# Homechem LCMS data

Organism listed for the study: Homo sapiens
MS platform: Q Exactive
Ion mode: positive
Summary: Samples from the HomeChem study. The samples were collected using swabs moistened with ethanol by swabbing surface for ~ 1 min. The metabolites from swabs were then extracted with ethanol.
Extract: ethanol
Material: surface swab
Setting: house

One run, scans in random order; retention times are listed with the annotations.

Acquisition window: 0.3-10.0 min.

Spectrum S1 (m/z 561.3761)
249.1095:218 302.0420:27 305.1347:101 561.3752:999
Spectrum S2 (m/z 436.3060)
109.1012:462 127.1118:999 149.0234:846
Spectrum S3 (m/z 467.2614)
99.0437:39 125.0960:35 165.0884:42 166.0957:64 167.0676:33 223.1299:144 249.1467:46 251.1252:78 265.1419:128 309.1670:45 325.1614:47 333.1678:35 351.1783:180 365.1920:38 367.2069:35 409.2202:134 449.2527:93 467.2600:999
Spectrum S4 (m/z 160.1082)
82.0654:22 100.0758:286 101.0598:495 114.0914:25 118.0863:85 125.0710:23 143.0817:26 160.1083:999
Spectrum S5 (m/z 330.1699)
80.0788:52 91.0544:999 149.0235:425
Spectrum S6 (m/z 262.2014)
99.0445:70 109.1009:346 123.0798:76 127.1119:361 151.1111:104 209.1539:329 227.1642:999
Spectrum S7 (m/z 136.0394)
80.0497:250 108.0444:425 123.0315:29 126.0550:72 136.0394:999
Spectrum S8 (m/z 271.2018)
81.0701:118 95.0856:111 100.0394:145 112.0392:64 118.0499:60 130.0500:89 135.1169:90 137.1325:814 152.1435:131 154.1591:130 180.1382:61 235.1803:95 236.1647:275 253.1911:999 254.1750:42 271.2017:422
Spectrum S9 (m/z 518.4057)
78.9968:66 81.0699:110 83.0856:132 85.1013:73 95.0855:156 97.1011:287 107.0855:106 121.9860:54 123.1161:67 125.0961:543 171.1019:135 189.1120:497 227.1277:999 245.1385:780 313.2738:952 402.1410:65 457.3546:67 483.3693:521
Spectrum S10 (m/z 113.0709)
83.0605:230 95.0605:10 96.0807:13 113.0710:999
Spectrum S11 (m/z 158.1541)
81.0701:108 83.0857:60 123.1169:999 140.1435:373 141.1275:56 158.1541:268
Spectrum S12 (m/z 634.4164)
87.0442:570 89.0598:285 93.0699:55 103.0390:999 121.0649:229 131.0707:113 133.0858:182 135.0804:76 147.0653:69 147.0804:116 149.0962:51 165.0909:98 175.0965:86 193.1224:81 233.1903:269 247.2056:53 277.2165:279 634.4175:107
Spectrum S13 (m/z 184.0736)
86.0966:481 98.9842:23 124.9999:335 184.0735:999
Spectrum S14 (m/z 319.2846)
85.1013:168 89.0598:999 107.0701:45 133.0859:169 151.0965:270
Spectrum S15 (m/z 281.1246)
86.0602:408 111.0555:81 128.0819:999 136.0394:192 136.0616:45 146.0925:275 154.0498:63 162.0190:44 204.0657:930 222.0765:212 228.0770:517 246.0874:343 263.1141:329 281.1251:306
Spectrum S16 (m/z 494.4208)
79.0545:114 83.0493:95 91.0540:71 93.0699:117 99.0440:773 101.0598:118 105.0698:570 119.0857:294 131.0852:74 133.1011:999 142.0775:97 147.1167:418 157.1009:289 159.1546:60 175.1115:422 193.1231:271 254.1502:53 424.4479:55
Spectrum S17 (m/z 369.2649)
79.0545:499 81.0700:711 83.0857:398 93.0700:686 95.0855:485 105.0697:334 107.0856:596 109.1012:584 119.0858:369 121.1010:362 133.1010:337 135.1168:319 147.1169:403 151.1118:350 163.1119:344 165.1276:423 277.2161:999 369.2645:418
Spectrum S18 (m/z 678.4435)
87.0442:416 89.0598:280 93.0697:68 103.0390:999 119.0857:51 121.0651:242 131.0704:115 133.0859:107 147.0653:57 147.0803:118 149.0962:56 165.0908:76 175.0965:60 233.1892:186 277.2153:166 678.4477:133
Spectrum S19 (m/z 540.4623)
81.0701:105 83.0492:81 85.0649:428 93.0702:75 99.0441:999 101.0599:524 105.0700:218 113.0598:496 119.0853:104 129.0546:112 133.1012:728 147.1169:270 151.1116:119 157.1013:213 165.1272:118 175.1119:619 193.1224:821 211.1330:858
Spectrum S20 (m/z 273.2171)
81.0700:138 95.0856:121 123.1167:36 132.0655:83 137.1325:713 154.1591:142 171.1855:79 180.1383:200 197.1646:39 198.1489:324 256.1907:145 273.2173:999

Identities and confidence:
S1 (561.3761): C31H54NaO7+; most likely C31H54O7 as [M+Na]+. No structure assigned. Class: Glycerolipids. Another ion of the same compound would help confirm this. Elutes at 8.0 min.
Peak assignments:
- 561.3752 C31H54NaO7+ precursor
- 249.1095 C12H18NaO4+
S2 (436.3060): The ion is C25H42NO5+. Elutes at 7.1 min.
Peak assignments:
- 149.0234 C8H5O3+
- 127.1118 C8H15O+
- 109.1012 C8H13+
S3 (467.2614): C23H40NaO8+; most likely C23H40O8 as [M+Na]+. No structure assigned. Elutes at 3.7 min.
Peak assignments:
- 467.2600 C23H40NaO8+ precursor
- 409.2202 C20H34NaO7+ loss of C3H6O
- 351.1783 C17H28NaO6+
- 333.1678 C17H26NaO5+
- 325.1614 C15H26NaO6+
- 309.1670 C15H26NaO5+
- 265.1419 C13H22NaO4+
- 251.1252 C12H20NaO4+
- 249.1467 C13H22NaO3+
- 223.1299 C11H20NaO3+
- 167.0676 C7H12NaO3+
- 165.0884 C8H14NaO2+
- 125.0960 C8H13O+
- 99.0437 C5H7O2+
S4 (160.1082): C6H14N3O2+; most likely C6H13N3O2 as [M+H]+. No structure assigned. Class: Carboxylic acids and derivatives. Elutes at 0.4 min.
Chance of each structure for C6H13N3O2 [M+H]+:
- Guanidinobutyric acid methyl ester, COC(=O)CCCNC(=N)N 36%
- delta-guanidinovaleric acid, N=C(N)NCCCCC(=O)O 7%
- something else 57%
Peak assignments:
- 160.1083 C6H14N3O2+ precursor
- 143.0817 C6H11N2O2+ loss of NH3
- 125.0710 C6H9N2O+ loss of H2O + NH3
- 118.0863 C5H12NO2+ loss of CH2N2
- 101.0598 C5H9O2+ loss of CH5N3
- 100.0758 C5H10NO+ loss of CH4N2O
- 82.0654 C5H8N+ loss of CH6N2O2
S5 (330.1699): The ion is C19H24NO4+. Class: Benzene and substituted derivatives. Elutes at 6.2 min.
Peak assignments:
- 149.0235 C8H5O3+
- 91.0544 C7H7+
S6 (262.2014): The ion is C13H28NO4+. Elutes at 2.9 min.
Peak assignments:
- 227.1642 C13H23O3+ loss of H2O + NH3
- 209.1539 C13H21O2+ loss of 2 H2O + NH3
- 151.1111 C10H15O+
- 127.1119 C8H15O+
- 123.0798 C8H11O+
- 109.1009 C8H13+
- 99.0445 C5H7O2+
S7 (136.0394): The ion is C7H6NO2+. Class: Benzene and substituted derivatives. Elutes at 0.8 min.
Peak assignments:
- 136.0394 C7H6NO2+ precursor
- 108.0444 C6H6NO+ loss of CO
- 80.0497 C5H6N+ loss of C2O2
S8 (271.2018): C14H27N2O3+; most likely C14H26N2O3 as [M+H]+. No structure assigned. Elutes at 2.3 min.
Peak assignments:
- 271.2017 C14H27N2O3+ precursor
- 254.1750 C14H24NO3+ loss of NH3
- 253.1911 C14H25N2O2+ loss of H2O
- 236.1647 C14H22NO2+ loss of H2O + NH3
- 235.1803 C14H23N2O+ loss of 2 H2O
- 180.1382 C11H18NO+ loss of C3H9NO2
- 154.1591 C10H20N+
- 152.1435 C10H18N+
- 137.1325 C10H17+
- 135.1169 C10H15+
- 130.0500 C5H8NO3+
- 118.0499 C4H8NO3+
- 112.0392 C5H6NO2+
- 100.0394 C4H6NO2+
- 95.0856 C7H11+
- 81.0701 C6H9+
S9 (518.4057): The ion is C28H56NO7+. Class: Glycerolipids. Elutes at 7.7 min.
Peak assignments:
- 483.3693 C28H51O6+ loss of H2O + NH3
- 313.2738 C19H37O3+
- 245.1385 C12H21O5+
- 227.1277 C12H19O4+
- 189.1120 C9H17O4+
- 171.1019 C9H15O3+
- 125.0961 C8H13O+
- 123.1161 C9H15+
- 107.0855 C8H11+
- 97.1011 C7H13+
- 95.0855 C7H11+
- 85.1013 C6H13+
- 83.0856 C6H11+
- 81.0699 C6H9+
S10 (113.0709): The ion is C5H9N2O+. Elutes at 9.7 min.
Chance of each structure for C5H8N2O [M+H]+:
- 2H-pyrimidin-1-ylmethanol, OCN1C=CC=NC1 24%
- N#CCCN1COC1 (in silico) 3%
- something else 73%
Peak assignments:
- 113.0710 C5H9N2O+ precursor
- 95.0605 C5H7N2+ loss of H2O
- 83.0605 C4H7N2+ loss of CH2O
S11 (158.1541): C9H20NO+; most likely C9H19NO as [M+H]+. No structure assigned. Elutes at 0.6 min.
Chance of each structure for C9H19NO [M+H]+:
- 9-aminononan-2-one, CC(=O)CCCCCCCN 14%
- 3-amino-3,5,5-trimethylcyclohexan-1-ol, CC1(C)CC(O)CC(C)(N)C1 9%
- 2,2,6,6-Tetramethyl-4-piperidinol, CC1(C)CC(O)CC(C)(C)N1 4%
- something else 73%
Peak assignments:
- 158.1541 C9H20NO+ precursor
- 141.1275 C9H17O+ loss of NH3
- 140.1435 C9H18N+ loss of H2O
- 123.1169 C9H15+ loss of H2O + NH3
- 83.0857 C6H11+ loss of C3H9NO
- 81.0701 C6H9+ loss of C3H11NO
S12 (634.4164): C32H60NO11+; most likely C32H56O11 as [M+NH4]+. No structure assigned. Class: Benzene and substituted derivatives. Elutes at 6.0 min.
Chance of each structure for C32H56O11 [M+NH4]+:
- CC(C)(C)CC(C)(C)c1ccc(OCCOCCOCCOCCOCCOCCOCCOCCOCC(=O)O)cc1 (in silico) 9%
- CCCCCCCCc1ccccc1OCCOCCOCCOCCOCCOCCOCCOCCOCC(=O)O 6%
- CCCCCCCCc1ccc(OCCOCCOCCOCCOCCOCCOCCOCCOCC(=O)O)cc1 3%
- something else 82%
Peak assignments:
- 634.4175 C32H60NO11+ precursor
- 277.2165 C18H29O2+
- 247.2056 C17H27O+
- 233.1903 C16H25O+
- 193.1224 C12H17O2+
- 175.0965 C8H15O4+
- 165.0909 C10H13O2+
- 149.0962 C10H13O+
- 147.0804 C10H11O+
- 147.0653 C6H11O4+
- 135.0804 C9H11O+
- 133.0858 C6H13O3+
- 131.0707 C6H11O3+
- 121.0649 C8H9O+
- 103.0390 C4H7O3+
- 93.0699 C7H9+
- 89.0598 C4H9O2+
- 87.0442 C4H7O2+
S13 (184.0736): C5H15NO4P, seen as [M]+; assigned to Phosphocholine, C[N+](C)(C)CCOP(=O)([O-])O. Elutes at 0.5 min.
Chance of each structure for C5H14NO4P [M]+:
- Phosphocholine, C[N+](C)(C)CCOP(=O)([O-])O 95%
- something else 5%
Peak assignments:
- 184.0735 C5H15NO4P+ precursor
- 124.9999 C2H6O4P+ loss of C3H9N
- 98.9842 H4O4P+ loss of C5H11N
- 86.0966 C5H12N+ loss of H3PO4
S14 (319.2846): The ion is C18H39O4+. Class: Organooxygen compounds. Elutes at 6.6 min.
Peak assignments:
- 151.0965 C6H15O4+
- 107.0701 C4H11O3+
- 85.1013 C6H13+
S15 (281.1246): C12H17N4O4+; most likely C12H16N4O4 as [M+H]+. No structure assigned. Class: Benzene and substituted derivatives. Elutes at 0.8 min.
Peak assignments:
- 281.1251 C12H17N4O4+ precursor
- 263.1141 C12H15N4O3+ loss of H2O
- 246.0874 C12H12N3O3+ loss of H2O + NH3
- 228.0770 C12H10N3O2+ loss of 2 H2O + NH3
- 222.0765 C11H12NO4+ loss of CH5N3
- 204.0657 C11H10NO3+ loss of CH7N3O
- 154.0498 C7H8NO3+
- 146.0925 C5H12N3O2+
- 136.0394 C7H6NO2+
- 128.0819 C5H10N3O+
- 111.0555 C5H7N2O+
- 86.0602 C4H8NO+
S16 (494.4208): C30H56NO4+; most likely C30H52O4 as [M+NH4]+. No structure assigned. Elutes at 8.8 min.
Peak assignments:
- 193.1231 C12H17O2+
- 175.1115 C12H15O+
- 157.1009 C12H13+
- 147.1167 C11H15+
- 133.1011 C10H13+
- 131.0852 C10H11+
- 119.0857 C9H11+
- 105.0698 C8H9+
- 101.0598 C5H9O2+
- 99.0440 C5H7O2+
- 93.0699 C7H9+
- 91.0540 C7H7+
- 83.0493 C5H7O+
- 79.0545 C6H7+
S17 (369.2649): Tentative composition C21H37O5+. Elutes at 4.0 min.
Peak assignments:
- 369.2645 C21H37O5+ precursor
- 277.2161 C18H29O2+ loss of C3H8O3
- 165.1276 C11H17O+
- 163.1119 C11H15O+
- 151.1118 C10H15O+
- 147.1169 C11H15+
- 135.1168 C10H15+
- 133.1010 C10H13+
- 121.1010 C9H13+
- 119.0858 C9H11+
- 109.1012 C8H13+
- 107.0856 C8H11+
- 105.0697 C8H9+
- 95.0855 C7H11+
- 93.0700 C7H9+
- 83.0857 C6H11+
- 81.0700 C6H9+
- 79.0545 C6H7+
S18 (678.4435): C34H64NO12+; most likely C34H60O12 as [M+NH4]+. No structure assigned. Elutes at 6.0 min.
Chance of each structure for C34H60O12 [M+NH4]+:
- CC(C)(C)CC(C)(C)c1ccc(OCCOCCOCCOCCOCCOCCOCCOCCOCCOCC(=O)O)cc1 (in silico) 13%
- CCCCCCCCc1ccc(OCCOCCOCCOCCOCCOCCOCCOCCOCCOCC(=O)O)cc1 9%
- something else 78%
Peak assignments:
- 678.4477 C34H64NO12+ precursor
- 233.1892 C16H25O+
- 175.0965 C8H15O4+
- 165.0908 C10H13O2+
- 149.0962 C10H13O+
- 147.0803 C10H11O+
- 147.0653 C6H11O4+
- 133.0859 C6H13O3+
- 131.0704 C6H11O3+
- 121.0651 C8H9O+
- 119.0857 C9H11+
- 103.0390 C4H7O3+
- 93.0697 C7H9+
- 89.0598 C4H9O2+
- 87.0442 C4H7O2+
S19 (540.4623): Tentative composition C32H62NO5+. Elutes at 8.9 min.
Peak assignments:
- 211.1330 C12H19O3+
- 193.1224 C12H17O2+
- 175.1119 C12H15O+
- 165.1272 C11H17O+
- 157.1013 C12H13+
- 151.1116 C10H15O+
- 147.1169 C11H15+
- 133.1012 C10H13+
- 129.0546 C6H9O3+
- 119.0853 C9H11+
- 113.0598 C6H9O2+
- 105.0700 C8H9+
- 101.0599 C5H9O2+
- 99.0441 C5H7O2+
- 93.0702 C7H9+
- 85.0649 C5H9O+
- 83.0492 C5H7O+
- 81.0701 C6H9+
S20 (273.2171): C14H29N2O3+; most likely C14H28N2O3 as [M+H]+. No structure assigned. Elutes at 2.6 min.
Peak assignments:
- 273.2173 C14H29N2O3+ precursor
- 256.1907 C14H26NO3+ loss of NH3
- 198.1489 C11H20NO2+ loss of C3H9NO
- 197.1646 C11H21N2O+ loss of C3H8O2
- 180.1383 C11H18NO+ loss of C3H11NO2
- 171.1855 C10H23N2+
- 154.1591 C10H20N+
- 137.1325 C10H17+
- 132.0655 C5H10NO3+
- 123.1167 C9H15+
- 95.0856 C7H11+
- 81.0700 C6H9+
